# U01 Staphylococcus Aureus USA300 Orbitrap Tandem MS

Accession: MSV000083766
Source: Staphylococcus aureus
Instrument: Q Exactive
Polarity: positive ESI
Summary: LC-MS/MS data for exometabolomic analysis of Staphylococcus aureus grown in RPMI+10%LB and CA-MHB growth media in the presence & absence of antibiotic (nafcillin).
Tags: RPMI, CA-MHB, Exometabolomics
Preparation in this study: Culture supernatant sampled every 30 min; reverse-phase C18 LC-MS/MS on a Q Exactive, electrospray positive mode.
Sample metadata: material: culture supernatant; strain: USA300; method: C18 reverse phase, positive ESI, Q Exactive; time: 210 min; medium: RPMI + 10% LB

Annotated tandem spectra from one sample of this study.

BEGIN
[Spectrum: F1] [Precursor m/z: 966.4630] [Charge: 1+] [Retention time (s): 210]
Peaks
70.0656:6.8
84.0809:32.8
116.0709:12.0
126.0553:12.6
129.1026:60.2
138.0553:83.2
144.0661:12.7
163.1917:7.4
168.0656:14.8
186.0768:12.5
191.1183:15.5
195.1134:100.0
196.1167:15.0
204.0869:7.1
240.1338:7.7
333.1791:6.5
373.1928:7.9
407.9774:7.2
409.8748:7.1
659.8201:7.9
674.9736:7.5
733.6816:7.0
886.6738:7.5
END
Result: [M+H]+ of C39H67N9O19: (NAG)(NAM)-AqKAA, CC(=O)NC1C(OC2C(CO)OC(O)C(NC(C)=O)C2OC(C)C(=O)NC(C)C(=O)NC(CCC(=O)NC(CCCCN)C(=O)NC(C)C(=O)NC(C)C(=O)O)C(N)=O)OC(CO)C(O)C1O, or an isomer much like it. Class: Carboxylic acids and derivatives.
Assigned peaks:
240.1338 C11H18N3O3+
204.0869 C8H14NO5+
195.1134 C10H15N2O2+
191.1183 C11H15N2O+
168.0656 C8H10NO3+
144.0661 C6H10NO3+
138.0553 C7H8NO2+
129.1026 C6H13N2O+
126.0553 C6H8NO2+
116.0709 C5H10NO2+
84.0809 C5H10N+
70.0656 C4H8N+

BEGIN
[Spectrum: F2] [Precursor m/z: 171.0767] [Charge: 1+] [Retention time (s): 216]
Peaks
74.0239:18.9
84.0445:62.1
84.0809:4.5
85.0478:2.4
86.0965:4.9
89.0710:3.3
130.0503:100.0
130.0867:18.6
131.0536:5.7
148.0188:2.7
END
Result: The ion is C7H11N2O3+. Class: Carboxylic acids and derivatives.
Assigned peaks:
130.0503 C5H8NO3+ loss of C2H3N
84.0809 C5H10N+ loss of C2HNO3
84.0445 C4H6NO+ loss of C3H5NO2
74.0239 C2H4NO2+ loss of C5H7NO

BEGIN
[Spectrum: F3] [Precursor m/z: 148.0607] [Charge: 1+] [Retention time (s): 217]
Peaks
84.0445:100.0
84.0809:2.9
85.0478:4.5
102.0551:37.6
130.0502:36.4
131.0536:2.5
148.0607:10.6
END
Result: C5H9NO4, seen as [M+H]+. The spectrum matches glutamic acid, NC(CCC(=O)O)C(=O)O (MSI level 2).
Assigned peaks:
148.0607 C5H10NO4+ (precursor)
130.0502 C5H8NO3+ loss of H2O
102.0551 C4H8NO2+ loss of CH2O2
84.0445 C4H6NO+ loss of CH2O2 + H2O

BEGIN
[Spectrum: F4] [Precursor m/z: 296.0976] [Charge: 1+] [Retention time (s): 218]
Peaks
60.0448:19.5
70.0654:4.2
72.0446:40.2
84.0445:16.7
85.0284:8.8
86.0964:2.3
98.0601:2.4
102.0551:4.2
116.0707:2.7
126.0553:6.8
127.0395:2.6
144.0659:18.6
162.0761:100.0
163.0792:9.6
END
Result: Ion C10H18NO9+, likely [M+H]+ of C10H17NO9; structure open.
Assigned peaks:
162.0761 C6H12NO4+
144.0659 C6H10NO3+
126.0553 C6H8NO2+
102.0551 C4H8NO2+
85.0284 C4H5O2+
84.0445 C4H6NO+
72.0446 C3H6NO+
70.0654 C4H8N+
60.0448 C2H6NO+
Structure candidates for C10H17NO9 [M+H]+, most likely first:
malyl alpha-glucosaminide, NC1C(OC(CC(=O)O)C(=O)O)OC(CO)C(O)C1O (0.44)
NC1C(OC(=O)C(O)CC(=O)O)OC(CO)C(O)C1O (0.07)
something else (0.49)

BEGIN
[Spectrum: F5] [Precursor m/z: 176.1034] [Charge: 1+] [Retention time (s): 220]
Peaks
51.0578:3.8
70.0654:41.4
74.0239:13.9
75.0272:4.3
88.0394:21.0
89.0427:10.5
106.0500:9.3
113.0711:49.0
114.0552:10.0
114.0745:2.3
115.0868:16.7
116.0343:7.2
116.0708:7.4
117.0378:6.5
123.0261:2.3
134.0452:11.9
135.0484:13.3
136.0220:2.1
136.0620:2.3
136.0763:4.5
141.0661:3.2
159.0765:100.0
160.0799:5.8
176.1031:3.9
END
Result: Ion C6H14N3O3+, likely [M+H]+ of C6H13N3O3; structure open.
Assigned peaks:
176.1031 C6H14N3O3+ (precursor)
159.0765 C6H11N2O3+ loss of NH3
116.0708 C5H10NO2+ loss of CH4N2O
116.0343 C4H6NO3+ loss of C2H8N2
115.0868 C5H11N2O+ loss of CH3NO2
114.0552 C5H8NO2+ loss of CH6N2O
113.0711 C5H9N2O+ loss of CH5NO2
106.0500 C3H8NO3+ loss of C3H6N2
88.0394 C3H6NO2+ loss of C3H8N2O
74.0239 C2H4NO2+
70.0654 C4H8N+
Structure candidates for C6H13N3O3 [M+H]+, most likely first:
Citrulline, NC(=O)NCCCC(N)C(=O)O (0.47)
something else (0.53)

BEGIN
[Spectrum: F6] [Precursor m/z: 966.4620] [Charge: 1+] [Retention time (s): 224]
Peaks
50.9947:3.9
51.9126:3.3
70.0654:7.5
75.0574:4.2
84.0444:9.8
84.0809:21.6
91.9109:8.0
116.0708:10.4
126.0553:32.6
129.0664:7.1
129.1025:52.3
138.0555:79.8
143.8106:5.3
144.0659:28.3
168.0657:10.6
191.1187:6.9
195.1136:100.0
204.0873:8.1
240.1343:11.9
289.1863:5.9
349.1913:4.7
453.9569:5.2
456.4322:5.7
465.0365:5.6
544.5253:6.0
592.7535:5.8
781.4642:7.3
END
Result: [M+H]+ of C39H67N9O19: (NAG)(NAM)-AqKAA, CC(=O)NC1C(OC2C(CO)OC(O)C(NC(C)=O)C2OC(C)C(=O)NC(C)C(=O)NC(CCC(=O)NC(CCCCN)C(=O)NC(C)C(=O)NC(C)C(=O)O)C(N)=O)OC(CO)C(O)C1O, or an isomer much like it. Class: Carboxylic acids and derivatives.
Assigned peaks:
781.4642 C33H65N8O13+
456.4322 C30H54N3+
349.1913 C22H25N2O2+
240.1343 C11H18N3O3+
195.1136 C10H15N2O2+
191.1187 C11H15N2O+
168.0657 C8H10NO3+
144.0659 C6H10NO3+
138.0555 C7H8NO2+
129.1025 C6H13N2O+
129.0664 C5H9N2O2+
126.0553 C6H8NO2+
116.0708 C5H10NO2+
84.0809 C5H10N+
84.0444 C4H6NO+
70.0654 C4H8N+

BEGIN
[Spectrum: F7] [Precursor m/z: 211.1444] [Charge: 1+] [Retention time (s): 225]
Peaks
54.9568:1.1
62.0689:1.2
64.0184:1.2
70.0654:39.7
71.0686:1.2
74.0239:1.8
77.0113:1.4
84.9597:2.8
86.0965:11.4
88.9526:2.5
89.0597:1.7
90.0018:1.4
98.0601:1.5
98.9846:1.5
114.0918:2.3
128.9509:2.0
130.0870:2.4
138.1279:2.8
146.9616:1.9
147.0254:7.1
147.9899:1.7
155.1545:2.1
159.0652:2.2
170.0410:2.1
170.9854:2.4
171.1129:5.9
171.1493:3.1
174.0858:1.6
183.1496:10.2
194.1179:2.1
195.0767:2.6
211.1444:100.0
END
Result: C11H18N2O2, [M+H]+: Cyclo(proline-leucine) or an isomer (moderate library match). CC(C)CC1N=C(O)C2CCCN2C1=O.
Assigned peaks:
211.1444 C11H19N2O2+ (precursor)
194.1179 C11H16NO2+ loss of NH3
183.1496 C10H19N2O+ loss of CO
155.1545 C9H19N2+ loss of C2O2
138.1279 C9H16N+ loss of C2H3NO2
114.0918 C6H12NO+ loss of C5H7NO
98.0601 C5H8NO+
86.0965 C5H12N+
70.0654 C4H8N+

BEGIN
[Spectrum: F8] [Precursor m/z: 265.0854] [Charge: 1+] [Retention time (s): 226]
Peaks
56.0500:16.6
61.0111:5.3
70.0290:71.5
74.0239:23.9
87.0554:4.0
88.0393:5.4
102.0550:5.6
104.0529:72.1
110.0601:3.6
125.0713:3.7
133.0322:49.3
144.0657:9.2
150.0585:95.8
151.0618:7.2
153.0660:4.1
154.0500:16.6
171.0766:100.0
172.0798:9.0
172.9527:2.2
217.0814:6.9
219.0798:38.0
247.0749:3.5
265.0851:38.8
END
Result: Ion C9H17N2O5S+, likely [M+H]+ of C9H16N2O5S; structure open.
Assigned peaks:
265.0851 C9H17N2O5S+ (precursor)
219.0798 C8H15N2O3S+ loss of CH2O2
217.0814 C8H13N2O5+ loss of CH4S
171.0766 C7H11N2O3+ loss of C2H6O2S
154.0500 C7H8NO3+
153.0660 C7H9N2O2+
150.0585 C5H12NO2S+
144.0657 C6H10NO3+
133.0322 C5H9O2S+
104.0529 C4H10NS+
102.0550 C4H8NO2+
88.0393 C3H6NO2+
74.0239 C2H4NO2+
70.0290 C3H4NO+
61.0111 C2H5S+
56.0500 C3H6N+
Structure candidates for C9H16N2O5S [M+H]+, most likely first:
CSCCC(NC(=O)CC(N)C(=O)O)C(=O)O (0.57)
something else (0.43)

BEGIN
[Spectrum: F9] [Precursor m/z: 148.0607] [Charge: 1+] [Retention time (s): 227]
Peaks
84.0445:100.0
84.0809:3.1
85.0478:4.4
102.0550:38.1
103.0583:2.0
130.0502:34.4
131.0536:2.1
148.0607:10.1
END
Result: [M+H]+ of glutamic acid (C5H9NO4); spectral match. NC(CCC(=O)O)C(=O)O. Belongs to Organic acids and derivatives > Carboxylic acids and derivatives.
Assigned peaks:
148.0607 C5H10NO4+ (precursor)
130.0502 C5H8NO3+ loss of H2O
102.0550 C4H8NO2+ loss of CH2O2
84.0445 C4H6NO+ loss of CH2O2 + H2O

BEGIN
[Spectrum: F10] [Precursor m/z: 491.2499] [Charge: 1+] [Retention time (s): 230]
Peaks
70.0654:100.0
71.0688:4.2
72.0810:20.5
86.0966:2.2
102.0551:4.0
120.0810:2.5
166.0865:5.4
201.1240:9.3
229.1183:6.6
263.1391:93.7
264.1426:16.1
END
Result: The ion is C24H35N4O7+. Class: Carboxylic acids and derivatives.
Assigned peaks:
263.1391 C14H19N2O3+
229.1183 C10H17N2O4+
201.1240 C9H17N2O3+
166.0865 C9H12NO2+
72.0810 C4H10N+
70.0654 C4H8N+

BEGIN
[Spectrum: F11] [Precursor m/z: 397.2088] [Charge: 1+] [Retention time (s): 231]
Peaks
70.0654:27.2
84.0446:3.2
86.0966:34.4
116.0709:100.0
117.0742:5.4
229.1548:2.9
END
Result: The ion is C18H29N4O6+. Class: Polypeptides. Possibly formed in the source.
Assigned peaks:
116.0709 C5H10NO2+
86.0966 C5H12N+
70.0654 C4H8N+

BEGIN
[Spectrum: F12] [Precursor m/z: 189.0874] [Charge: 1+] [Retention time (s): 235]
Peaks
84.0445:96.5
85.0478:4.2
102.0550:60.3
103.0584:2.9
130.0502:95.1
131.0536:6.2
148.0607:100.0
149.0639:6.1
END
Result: The ion is C7H13N2O4+. Class: Carboxylic acids and derivatives.
Assigned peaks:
148.0607 C5H10NO4+ loss of C2H3N
130.0502 C5H8NO3+ loss of C2H5NO
102.0550 C4H8NO2+ loss of C3H5NO2
84.0445 C4H6NO+
